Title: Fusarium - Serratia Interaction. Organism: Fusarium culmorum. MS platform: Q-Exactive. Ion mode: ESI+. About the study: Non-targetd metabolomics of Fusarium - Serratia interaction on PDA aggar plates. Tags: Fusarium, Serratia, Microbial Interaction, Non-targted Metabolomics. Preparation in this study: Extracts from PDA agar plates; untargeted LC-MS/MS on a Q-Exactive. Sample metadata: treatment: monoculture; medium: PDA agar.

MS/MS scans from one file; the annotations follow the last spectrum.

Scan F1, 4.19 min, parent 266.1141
80.0497 = 79 C5H6N+; 98.0602 = 28 C5H8NO+; 124.0406 = 15; 145.0384 = 14; 162.1786 = 16; 192.1140 = 70 C10H14N3O+; 196.0727 = 22 C8H10N3O3+; 202.0975 = 190 C11H12N3O+; 220.1085 = 536 C11H14N3O2+; 222.0868 = 32 C10H12N3O3+; 236.1033 = 29 C11H14N3O3+; 248.1030 = 349 C12H14N3O3+; 266.1140 = 999 C12H16N3O4+ precursor
Scan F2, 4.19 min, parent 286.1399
85.0398 = 62 C3H5N2O+; 113.0344 = 79 C4H5N2O2+; 113.1074 = 61 C6H13N2+; 127.0868 = 80 C6H11N2O+; 141.1024 = 334 C7H13N2O+; 169.0974 = 331 C8H13N2O2+; 197.0920 = 81 C9H13N2O3+; 211.1079 = 999 C10H15N2O3+; 286.1410 = 72 C12H20N3O5+ precursor
Scan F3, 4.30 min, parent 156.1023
82.0289 = 9 C4H4NO+; 93.0700 = 27 C7H9+; 95.0493 = 13 C6H7O+; 95.0857 = 30 C7H11+; 96.0807 = 7 C6H10N+; 97.0285 = 16 C5H5O2+; 105.0731 = 8; 109.0648 = 12 C7H9O+; 110.0966 = 21 C7H12N+; 111.0806 = 27 C7H11O+; 113.0597 = 13 C6H9O2+; 114.0551 = 17 C5H8NO2+; 121.0650 = 14 C8H9O+; 128.1073 = 10 C7H14NO+; 138.0914 = 146 C8H12NO+; 139.0755 = 117 C8H11O2+; 156.1021 = 999 C8H14NO2+ precursor
Scan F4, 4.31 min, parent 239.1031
108.0809 = 11; 135.0908 = 11; 136.0757 = 50 C8H10NO+; 163.0865 = 22 C9H11N2O+; 163.1230 = 11; 178.0735 = 48 C9H10N2O2+•; 178.8565 = 11; 179.0815 = 253 C9H11N2O2+; 180.0887 = 9; 193.0975 = 185 C10H13N2O2+; 207.1128 = 166; 214.9865 = 11; 224.0793 = 367 C10H12N2O4+•; 239.1028 = 999 C11H15N2O4+ precursor
Scan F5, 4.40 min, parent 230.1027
100.0757 = 110 C5H10NO+; 138.0914 = 668 C8H12NO+; 166.0864 = 473 C9H12NO2+; 184.0969 = 999 C9H14NO3+; 212.0919 = 310 C10H14NO4+; 230.1026 = 46 C10H16NO5+ precursor

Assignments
F1 (266.1141): C12H16N3O4+; most likely C12H15N3O4 as [M+H]+. No structure assigned. Class: Carboxylic acids and derivatives.
F2 (286.1399): C12H20N3O5+; most likely C12H19N3O5 as [M+H]+. No structure assigned. Class: Carboxylic acids and derivatives.
Chance of each structure for C12H19N3O5 [M+H]+: CC(C)CC1NC(=O)C(CC(=O)NCC(=O)O)NC1=O (in silico) 20% | something else 80%
F3 (156.1023): C8H14NO2+; most likely C8H13NO2 as [M+H]+. No structure assigned.
F4 (239.1031): C11H15N2O4+; most likely C11H14N2O4 as [M+H]+. No structure assigned.
F5 (230.1027): C10H16NO5+; most likely C10H15NO5 as [M+H]+. No structure assigned. Class: Carboxylic acids and derivatives.
Chance of each structure for C10H15NO5 [M+H]+: 2-(2-oxopiperidin-1-yl)pentanedioic acid, O=C(O)CCC(C(=O)O)N1CCCCC1=O 44% | CC(C)C(C(=O)O)N1C(=O)CCC1C(=O)O (in silico) 8% | something else 48%
